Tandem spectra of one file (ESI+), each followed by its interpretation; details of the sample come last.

{"id": "F1", "precursor": 95.0855, "precursorCharge": "1+", "peak_list": [[67.0544, 100, "C5H7+"], [95.0856, 94, "C7H11+ (precursor)"], [55.0546, 30, "C4H7+"], [93.0699, 16], [65.0388, 6, "C5H5+"], [53.0390, 6, "C4H5+"]]}
Call: Ion formula C7H11+; adduct and structure open. RT = 0.0 min

{"id": "F2", "precursor": 127.0389, "precursorCharge": "1+", "peak_list": [[127.0391, 100, "C6H7O3+ (precursor)"], [109.0285, 12, "C6H5O2+"], [81.0336, 9, "C5H5O+"], [81.0699, 8], [67.0544, 7], [71.0493, 4, "C4H7O+"], [57.0338, 4, "C3H5O+"], [53.0390, 4, "C4H5+"], [57.0702, 3], [99.0442, 3, "C5H7O2+"], [56.0498, 3], [55.0545, 3, "C4H7+"], [109.1012, 3], [85.0648, 3]]}
Call: Ion formula C6H7O3+; adduct and structure open. RT = 0.0 min

{"id": "F3", "precursor": 101.0598, "precursorCharge": "1+", "peak_list": [[55.0546, 100, "C4H7+"], [83.0492, 36, "C5H7O+"], [101.0599, 26, "C5H9O2+ (precursor)"], [59.0494, 24, "C3H7O+"], [55.0182, 17, "C3H3O+"], [73.0285, 15, "C3H5O2+"], [73.0478, 9], [73.0396, 8], [56.0499, 8], [72.0808, 5], [74.0601, 4]]}
Call: C5H9O2+; most likely C5H8O2 as [M+H]+. No structure assigned. Class: Lactones. RT = 0.1 min.
Chance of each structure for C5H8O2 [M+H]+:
- 5-valerolactone, O=C1CCCCO1 0.47
- pent-2-enoic acid, CCC=CC(=O)O 0.09
- 4-ethyloxetan-2-one, CCC1CC(=O)O1 0.05
- none of these 0.39

{"id": "F4", "precursor": 299.2581, "precursorCharge": "1+", "peak_list": [[57.0702, 100, "C4H9+"], [95.0857, 67, "C7H11+"], [81.0699, 62, "C6H9+"], [71.0856, 56, "C5H11+"], [83.0856, 46, "C6H11+"], [69.0700, 44, "C5H9+"], [67.0544, 37, "C5H7+"], [85.1013, 35, "C6H13+"], [55.0545, 35, "C4H7+"], [109.1012, 27, "C8H13+"], [97.1013, 23, "C7H13+"], [203.9039, 13], [239.2366, 12, "C16H31O+"], [79.0544, 10, "C6H7+"]]}
Call: Ion formula C18H35O3+; adduct and structure open. Class: Fatty Acyls. RT = 0.1 min

{"id": "F5", "precursor": 267.2683, "precursorCharge": "1+", "peak_list": [[95.0857, 100, "C7H11+"], [81.0699, 77, "C6H9+"], [57.0702, 73, "C4H9+"], [67.0544, 60, "C5H7+"], [71.0857, 45, "C5H11+"], [69.0701, 42, "C5H9+"], [109.1012, 37, "C8H13+"], [55.0546, 33, "C4H7+"], [83.0855, 31, "C6H11+"], [97.1013, 29, "C7H13+"], [85.1011, 20, "C6H13+"], [123.1170, 18, "C9H15+"], [79.0541, 15, "C6H7+"], [93.0699, 12, "C7H9+"]]}
Call: Ion formula C18H35O+; adduct and structure open. Class: Fatty Acyls. RT = 0.1 min

{"id": "F6", "precursor": 164.0706, "precursorCharge": "1+", "peak_list": [[164.0704, 100, "C9H10NO2+ (precursor)"], [136.0756, 19, "C8H10NO+"], [146.0599, 19, "C9H8NO+"], [91.0543, 17, "C7H7+"], [146.0239, 16], [120.0808, 13, "C8H10N+"], [147.0443, 11, "C9H7O2+"], [118.0652, 11, "C8H8N+"], [119.0492, 11, "C8H7O+"], [136.0395, 9, "C7H6NO2+"], [149.0473, 6, "C8H7NO2+•"], [105.0698, 6, "C8H9+"], [108.0443, 5, "C6H6NO+"], [122.0598, 5, "C7H8NO+"]]}
Call: Ion formula C9H10NO2+; adduct and structure open. RT = 0.1 min

{"id": "F7", "precursor": 271.2271, "precursorCharge": "1+", "peak_list": [[57.0702, 100, "C4H9+"], [95.0856, 81, "C7H11+"], [81.0699, 73, "C6H9+"], [69.0700, 63, "C5H9+"], [55.0546, 48, "C4H7+"], [67.0544, 47, "C5H7+"], [83.0856, 38, "C6H11+"], [71.0857, 37, "C5H11+"], [93.0701, 32, "C7H9+"], [109.1014, 31, "C8H13+"], [105.0701, 25, "C8H9+"], [97.1012, 25, "C7H13+"], [121.1012, 24, "C9H13+"], [85.1012, 21, "C6H13+"]]}
Call: Level 3: related to FA 18:2;O, with -C2H2 (-26.0157 Da). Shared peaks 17, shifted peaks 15. That gives C16H30O3 ([M+H]+). Suggests C2H2 fewer. The formula is firmer than the structure. RT = 0.1 min

{"id": "F8", "precursor": 313.2735, "precursorCharge": "1+", "peak_list": [[313.2741, 100, "C19H37O3+ (precursor)"], [57.0703, 92, "C4H9+"], [95.0855, 66, "C7H11+"], [71.0856, 56, "C5H11+"], [81.0700, 53, "C6H9+"], [55.0546, 34, "C4H7+"], [69.0700, 30, "C5H9+"], [67.0546, 30, "C5H7+"], [85.1014, 29, "C6H13+"], [109.1012, 27, "C8H13+"], [83.0855, 24, "C6H11+"], [97.1010, 16, "C7H13+"], [57.0338, 15, "C3H5O+"], [123.1164, 8, "C9H15+"]]}
Call: Ion formula C19H37O3+; adduct and structure open. Class: Glycerolipids. RT = 0.1 min

{"id": "F9", "precursor": 173.1173, "precursorCharge": "1+", "peak_list": [[95.0856, 100, "C7H11+"], [81.0700, 72, "C6H9+"], [67.0544, 68, "C5H7+"], [131.9298, 57], [90.9034, 53], [149.9404, 43], [71.0493, 42, "C4H7O+"], [57.0702, 41, "C4H9+"], [55.0546, 37, "C4H7+"], [69.0700, 36, "C5H9+"], [72.9372, 34], [85.0285, 30, "C4H5O2+"], [109.1013, 28, "C8H13+"], [90.9478, 26]]}
Call: Ion formula C9H17O3+; adduct and structure open. RT = 0.1 min

{"id": "F10", "precursor": 221.1535, "precursorCharge": "1+", "peak_list": [[95.0856, 100, "C7H11+"], [81.0699, 90, "C6H9+"], [67.0543, 72, "C5H7+"], [109.1012, 52, "C8H13+"], [57.0702, 43, "C4H9+"], [91.0538, 36, "C7H7+"], [221.1514, 35, "C14H21O2+ (precursor)"], [69.0700, 32, "C5H9+"], [119.0855, 32, "C9H11+"], [55.0546, 30, "C4H7+"], [83.0855, 28, "C6H11+"], [90.9477, 28], [105.0701, 25, "C8H9+"], [93.0702, 21, "C7H9+"]]}
Call: Ion formula C14H21O2+; adduct and structure open. RT = 0.1 min

{"id": "F11", "precursor": 139.1118, "precursorCharge": "1+", "peak_list": [[139.1118, 100, "C9H15O+ (precursor)"], [95.0492, 90, "C6H7O+"], [83.0491, 89, "C5H7O+"], [93.0699, 87, "C7H9+"], [111.0441, 82], [97.0649, 77, "C6H9O+"], [121.0284, 75], [79.0543, 56, "C6H7+"], [55.0546, 51, "C4H7+"], [95.0856, 50, "C7H11+"], [115.9702, 49], [69.0700, 46, "C5H9+"], [121.1011, 38, "C9H13+"], [69.0336, 37, "C4H5O+"]]}
Call: Precursor ion composition C9H15O+; no structure assigned. RT = 0.2 min

{"id": "F12", "precursor": 104.1070, "precursorCharge": "1+", "peak_list": [[58.0654, 100, "C3H8N+"], [104.1070, 36, "C5H14NO+ (precursor)"], [86.0964, 12, "C5H12N+"], [62.9293, 11], [86.0601, 10], [60.0810, 7, "C3H10N+"], [58.0291, 6], [86.0318, 5], [62.0602, 4, "C2H8NO+"]]}
Call: Ion formula C5H14NO+; adduct and structure open. Class: Organonitrogen compounds. RT = 0.2 min

{"id": "F13", "precursor": 178.0500, "precursorCharge": "1+", "peak_list": [[119.0492, 100, "C8H7O+"], [91.0543, 72, "C7H7+"], [178.0498, 55, "C9H8NO3+ (precursor)"], [160.0394, 42, "C9H6NO2+"], [58.0654, 40], [104.0495, 18, "C7H6N+"], [136.0394, 9, "C7H6NO2+"], [113.9638, 6], [132.0445, 6, "C8H6NO+"], [131.9743, 5], [59.0733, 4]]}
Call: Ion formula C9H8NO3+; adduct and structure open. RT = 0.3 min

{"id": "F14", "precursor": 178.1227, "precursorCharge": "1+", "peak_list": [[178.1226, 100, "C11H16NO+ (precursor)"], [119.0492, 64, "C8H7O+"], [91.0543, 47, "C7H7+"], [58.0655, 29, "C3H8N+"], [160.0394, 28], [104.0495, 12, "C7H6N+"], [113.9638, 6], [131.9743, 5], [136.0394, 5], [118.9675, 4], [116.9517, 4], [132.0445, 4], [117.9592, 3]]}
Call: Ion formula C11H16NO+; adduct and structure open. RT = 0.3 min.
Chance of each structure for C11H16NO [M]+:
- trimethyl(phenacyl)azanium, C[N+](C)(C)CC(=O)c1ccccc1 0.31
- none of these 0.69

{"id": "F15", "precursor": 255.2321, "precursorCharge": "1+", "peak_list": [[69.0701, 100, "C5H9+"], [81.0700, 92, "C6H9+"], [57.0702, 88, "C4H9+"], [55.0546, 86, "C4H7+"], [95.0856, 74, "C7H11+"], [83.0856, 69, "C6H11+"], [67.0544, 60, "C5H7+"], [255.2331, 56, "C16H31O2+ (precursor)"], [71.0857, 50, "C5H11+"], [219.2110, 47, "C16H27+"], [93.0701, 46, "C7H9+"], [97.1014, 45, "C7H13+"], [109.1013, 41, "C8H13+"], [121.1013, 40, "C9H13+"]]}
Call: Ion formula C16H31O2+; adduct and structure open. Class: Fatty Acyls. RT = 0.3 min

{"id": "F16", "precursor": 352.1237, "precursorCharge": "1+", "peak_list": [[274.0923, 100, "C11H16NO7+"], [121.0285, 71, "C7H5O2+"], [167.0341, 31, "C8H7O4+"], [60.0446, 22, "C2H6NO+"], [197.0446, 22], [334.1133, 22, "C13H20NO9+"], [256.0823, 20, "C11H14NO6+"], [232.0826, 12, "C9H14NO6+"], [112.0392, 12, "C5H6NO2+"], [151.0391, 11, "C8H7O3+"], [214.0704, 11, "C9H12NO5+"], [179.0340, 9, "C9H7O4+"], [110.0600, 9, "C6H8NO+"], [95.0493, 8, "C6H7O+"]]}
Call: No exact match. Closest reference: Aceneuramic acid, CC(=O)NC(C(O)CC(=O)C(=O)O)C(O)C(O)C(O)CO ([M+H]+ 310.1133), shifted by +42.0106 (+C2H2O). 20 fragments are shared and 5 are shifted. That gives C13H21NO10 ([M+H]+). The scaffold is a hypothesis. RT = 0.3 min

{"id": "F17", "precursor": 369.3516, "precursorCharge": "1+", "peak_list": [[369.3511, 100, "C27H45+ (precursor)"], [147.1170, 49, "C11H15+"], [95.0856, 43, "C7H11+"], [109.1014, 40, "C8H13+"], [161.1325, 40, "C12H17+"], [81.0700, 36, "C6H9+"], [135.1168, 32, "C10H15+"], [67.0543, 28, "C5H7+"], [69.0699, 24, "C5H9+"], [57.0701, 22, "C4H9+"], [107.0855, 21, "C8H11+"], [105.0698, 19, "C8H9+"], [119.0859, 19, "C9H11+"], [83.0855, 18, "C6H11+"]]}
Call: Ion formula C27H45+; adduct and structure open. Class: Steroids and steroid derivatives. RT = 0.4 min

{"id": "F18", "precursor": 84.0808, "precursorCharge": "1+", "peak_list": [[84.0808, 100, "C5H10N+ (precursor)"], [56.0498, 36, "C3H6N+"], [67.0544, 2, "C5H7+"], [55.0546, 1, "C4H7+"]]}
Call: Ion formula C5H10N+; adduct and structure open. RT = 0.5 min

{"id": "F19", "precursor": 95.0855, "precursorCharge": "1+", "peak_list": [[95.0856, 100, "C7H11+ (precursor)"], [67.0544, 99, "C5H7+"], [56.9651, 41], [84.0150, 27], [75.0098, 26], [55.0546, 23, "C4H7+"], [93.0700, 14], [65.0388, 8, "C5H5+"], [66.0046, 5], [53.0390, 5, "C4H5+"]]}
Call: Ion formula C7H11+; adduct and structure open. May be an in-source fragment. RT = 0.5 min

{"id": "F20", "precursor": 109.1012, "precursorCharge": "1+", "peak_list": [[67.0544, 100, "C5H7+"], [109.1012, 65, "C8H13+ (precursor)"], [81.0335, 39], [81.0699, 34, "C6H9+"], [53.0390, 19, "C4H5+"], [90.9033, 18], [79.0543, 9, "C6H7+"], [55.0546, 9, "C4H7+"], [82.0650, 6], [72.9372, 5]]}
Call: Ion formula C8H13+; adduct and structure open. RT = 0.5 min

{"id": "F21", "precursor": 237.0151, "precursorCharge": "1+", "peak_list": [[237.0154, 100, "C10H9N2OS2+ (precursor)"], [177.0118, 83, "C8H5N2OS+"], [61.0109, 57, "C2H5S+"], [218.9435, 18], [81.0700, 16], [95.0858, 15], [152.0167, 12, "C7H6NOS+"], [213.9233, 12], [67.0545, 12], [121.1010, 9], [55.0545, 9], [219.2105, 9], [79.0542, 9, "C6H7+"], [69.0699, 8]]}
Call: C10H9N2OS2+; most likely C10H8N2OS2 as [M+H]+. No structure assigned. Class: Benzothiazoles. RT = 0.5 min.
Chance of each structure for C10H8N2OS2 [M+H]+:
- 2-(4,5-dihydro-1,3-thiazol-2-yl)-1,3-benzothiazol-6-ol, Oc1ccc2nc(C3=NCCS3)sc2c1 0.52
- 2-(4,5-dihydro-1,3-thiazol-2-yl)-1,2-benzothiazol-3-one, O=c1c2ccccc2sn1C1=NCCS1 0.04
- 2-(4,5-dihydro-1,3-thiazol-2-yl)-1,3-benzothiazol-4-ol, Oc1cccc2sc(C3=NCCS3)nc12 0.04
- none of these 0.40

{"id": "F22", "precursor": 132.1019, "precursorCharge": "1+", "peak_list": [[86.0965, 100, "C5H12N+"], [90.9033, 42], [122.0193, 24], [99.0034, 17], [132.1019, 6, "C6H14NO2+ (precursor)"], [87.0441, 6, "C4H7O2+"], [69.0699, 6, "C5H9+"], [72.0810, 5, "C4H10N+"]]}
Call: C6H14NO2+; most likely C6H13NO2 as [M+H]+. No structure assigned. Class: Carboxylic acids and derivatives. RT = 0.6 min.
Chance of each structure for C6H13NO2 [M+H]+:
- Leucine, CC(C)CC(N)C(=O)O 0.15
- Isoleucine, CCC(C)C(N)C(=O)O 0.13
- Norleucine, CCCCC(N)C(=O)O 0.03
- none of these 0.69

{"id": "F23", "precursor": 208.0971, "precursorCharge": "1+", "peak_list": [[162.0550, 100, "C9H8NO2+"], [184.9693, 61], [174.9851, 28], [208.0972, 19, "C11H14NO3+ (precursor)"], [162.0915, 17, "C10H12NO+"], [190.0862, 17, "C11H12NO2+"], [139.9767, 16], [161.9612, 15], [55.9346, 15], [121.0649, 14, "C8H9O+"], [134.0963, 11, "C9H12N+"], [120.0810, 11, "C8H10N+"], [190.0497, 10], [184.9536, 10]]}
Call: C11H14NO3+; most likely C11H13NO3 as [M+H]+. No structure assigned. RT = 0.7 min.
Chance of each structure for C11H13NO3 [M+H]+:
- N-acetylphenylalanine, CC(=O)NC(Cc1ccccc1)C(=O)O 0.24
- ethyl 2-acetamidobenzoate, CCOC(=O)c1ccccc1NC(C)=O 0.04
- none of these 0.72

{"id": "F24", "precursor": 239.2372, "precursorCharge": "1+", "peak_list": [[95.0856, 100, "C7H11+"], [81.0699, 90, "C6H9+"], [67.0544, 68, "C5H7+"], [57.0702, 63, "C4H9+"], [109.1011, 37, "C8H13+"], [55.0546, 34, "C4H7+"], [210.9192, 33], [83.0855, 33, "C6H11+"], [89.0598, 30], [69.0700, 29, "C5H9+"], [71.0856, 29, "C5H11+"], [84.9596, 26], [79.0543, 22, "C6H7+"], [133.0863, 20]]}
Call: Ion formula C16H31O+; adduct and structure open. RT = 0.7 min.
Chance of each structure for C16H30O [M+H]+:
- hexadec-1-yn-3-ol, C#CC(O)CCCCCCCCCCCCC 0.07
- hexadec-1-en-5-one, C=CCCC(=O)CCCCCCCCCCC 0.04
- none of these 0.89

{"id": "F25", "precursor": 255.2320, "precursorCharge": "1+", "peak_list": [[57.0702, 100, "C4H9+"], [69.0701, 99, "C5H9+"], [81.0700, 93, "C6H9+"], [55.0546, 90, "C4H7+"], [95.0857, 71, "C7H11+"], [255.2310, 70, "C16H31O2+ (precursor)"], [83.0856, 68, "C6H11+"], [67.0544, 55, "C5H7+"], [107.0855, 49, "C8H11+"], [219.2109, 48, "C16H27+"], [93.0700, 47, "C7H9+"], [71.0857, 45, "C5H11+"], [135.1164, 43, "C10H15+"], [109.1014, 42, "C8H13+"]]}
Call: Ion formula C16H31O2+; adduct and structure open. Class: Fatty Acyls. RT = 0.7 min

{"id": "F26", "precursor": 171.1492, "precursorCharge": "1+", "peak_list": [[171.1492, 100, "C9H19N2O+ (precursor)"], [72.0445, 87, "C3H6NO+"], [89.0710, 80, "C3H9N2O+"], [55.0546, 29, "C4H7+"], [108.9612, 27], [83.0856, 26, "C6H11+"], [116.9661, 19], [107.0857, 13, "C8H11+"], [142.9819, 13], [125.0962, 12, "C8H13O+"], [69.0700, 11, "C5H9+"], [88.9527, 10], [93.0699, 10, "C7H9+"], [79.0543, 9, "C6H7+"]]}
Call: C9H19N2O+; most likely C9H18N2O as [M+H]+. No structure assigned. RT = 0.9 min

{"id": "F27", "precursor": 237.0152, "precursorCharge": "1+", "peak_list": [[237.0155, 100, "C10H9N2OS2+ (precursor)"], [177.0119, 78, "C8H5N2OS+"], [61.0109, 57, "C2H5S+"], [81.0700, 13], [152.0165, 11, "C7H6NOS+"], [213.9219, 10], [93.0700, 10], [67.0544, 9], [69.0700, 8], [95.0855, 8], [121.1012, 8], [219.2116, 8], [79.0543, 8, "C6H7+"], [83.0854, 7]]}
Call: C10H9N2OS2+; most likely C10H8N2OS2 as [M+H]+. No structure assigned. Class: Benzothiazoles. RT = 1.0 min.
Chance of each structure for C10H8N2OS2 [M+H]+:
- 2-(4,5-dihydro-1,3-thiazol-2-yl)-1,3-benzothiazol-6-ol, Oc1ccc2nc(C3=NCCS3)sc2c1 0.52
- 2-(4,5-dihydro-1,3-thiazol-2-yl)-1,2-benzothiazol-3-one, O=c1c2ccccc2sn1C1=NCCS1 0.04
- 2-(4,5-dihydro-1,3-thiazol-2-yl)-1,3-benzothiazol-4-ol, Oc1cccc2sc(C3=NCCS3)nc12 0.04
- none of these 0.40

{"id": "F28", "precursor": 132.1019, "precursorCharge": "1+", "peak_list": [[86.0965, 100, "C5H12N+"], [90.9033, 41], [122.0193, 25], [99.0033, 13], [132.1019, 8, "C6H14NO2+ (precursor)"], [87.0441, 6, "C4H7O2+"], [69.0700, 6, "C5H9+"], [108.9139, 5]]}
Call: C6H14NO2+; most likely C6H13NO2 as [M+H]+. No structure assigned. Class: Carboxylic acids and derivatives. RT = 1.2 min.
Chance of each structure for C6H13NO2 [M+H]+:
- Leucine, CC(C)CC(N)C(=O)O 0.15
- Isoleucine, CCC(C)C(N)C(=O)O 0.13
- Norleucine, CCCCC(N)C(=O)O 0.03
- none of these 0.69

{"id": "F29", "precursor": 84.0808, "precursorCharge": "1+", "peak_list": [[84.0808, 100, "C5H10N+ (precursor)"], [56.0498, 37, "C3H6N+"], [55.0546, 2, "C4H7+"], [67.0544, 2, "C5H7+"]]}
Call: Ion formula C5H10N+; adduct and structure open. RT = 1.2 min

{"id": "F30", "precursor": 171.1492, "precursorCharge": "1+", "peak_list": [[171.1492, 100, "C9H19N2O+ (precursor)"], [72.0445, 83, "C3H6NO+"], [89.0710, 79, "C3H9N2O+"], [83.0855, 29, "C6H11+"], [55.0546, 27, "C4H7+"], [108.9611, 24], [116.9662, 20], [142.9819, 14], [69.0700, 10, "C5H9+"], [125.0962, 10, "C8H13O+"], [107.0855, 9, "C8H11+"], [88.9526, 8], [153.0912, 7], [72.0808, 7, "C4H10N+"]]}
Call: C9H19N2O+; most likely C9H18N2O as [M+H]+. No structure assigned. RT = 1.3 min

{"id": "F31", "precursor": 239.2370, "precursorCharge": "1+", "peak_list": [[95.0856, 100, "C7H11+"], [81.0699, 98, "C6H9+"], [67.0544, 65, "C5H7+"], [57.0702, 60, "C4H9+"], [89.0597, 46], [109.1013, 35, "C8H13+"], [69.0699, 35, "C5H9+"], [83.0856, 35, "C6H11+"], [84.9597, 33], [71.0855, 27, "C5H11+"], [55.0545, 27, "C4H7+"], [164.9846, 27], [79.0544, 23, "C6H7+"], [85.1012, 19, "C6H13+"]]}
Call: Ion formula C16H31O+; adduct and structure open. RT = 1.4 min.
Chance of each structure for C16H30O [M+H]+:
- hexadec-1-yn-3-ol, C#CC(O)CCCCCCCCCCCCC 0.07
- hexadec-1-en-5-one, C=CCCC(=O)CCCCCCCCCCC 0.04
- none of these 0.89

{"id": "F32", "precursor": 281.2476, "precursorCharge": "1+", "peak_list": [[69.0700, 100, "C5H9+"], [95.0856, 83, "C7H11+"], [81.0700, 79, "C6H9+"], [55.0546, 67, "C4H7+"], [83.0856, 66, "C6H11+"], [97.1014, 64, "C7H13+"], [84.9597, 63], [67.0544, 58, "C5H7+"], [263.2363, 49, "C18H31O+"], [57.0701, 43, "C4H9+"], [245.2264, 43, "C18H29+"], [109.1012, 40, "C8H13+"], [93.0699, 35, "C7H9+"], [123.1169, 30, "C9H15+"]]}
Call: Level 3: C18H32O2 | [M+H]+ | FA 18:2 or isomer. Belongs to fatty acid. RT = 1.6 min

{"id": "F33", "precursor": 369.3508, "precursorCharge": "1+", "peak_list": [[369.3508, 100, "C27H45+ (precursor)"], [81.0699, 53, "C6H9+"], [147.1170, 47, "C11H15+"], [95.0856, 44, "C7H11+"], [161.1319, 39, "C12H17+"], [109.1012, 31, "C8H13+"], [105.0698, 29, "C8H9+"], [93.0697, 28, "C7H9+"], [135.1167, 24, "C10H15+"], [69.0700, 24, "C5H9+"], [67.0543, 23, "C5H7+"], [133.1015, 22, "C10H13+"], [121.1013, 21, "C9H13+"], [57.0702, 21, "C4H9+"]]}
Call: Ion formula C27H45+; adduct and structure open. Class: Steroids and steroid derivatives. RT = 1.7 min

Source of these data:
Acquired on: Q Exactive
Study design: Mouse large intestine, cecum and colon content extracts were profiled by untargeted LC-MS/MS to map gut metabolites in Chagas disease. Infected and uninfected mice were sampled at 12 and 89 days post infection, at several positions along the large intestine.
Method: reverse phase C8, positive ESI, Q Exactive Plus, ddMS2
Run type: blank
Title: Mice GIMap Large-Intestine Positive
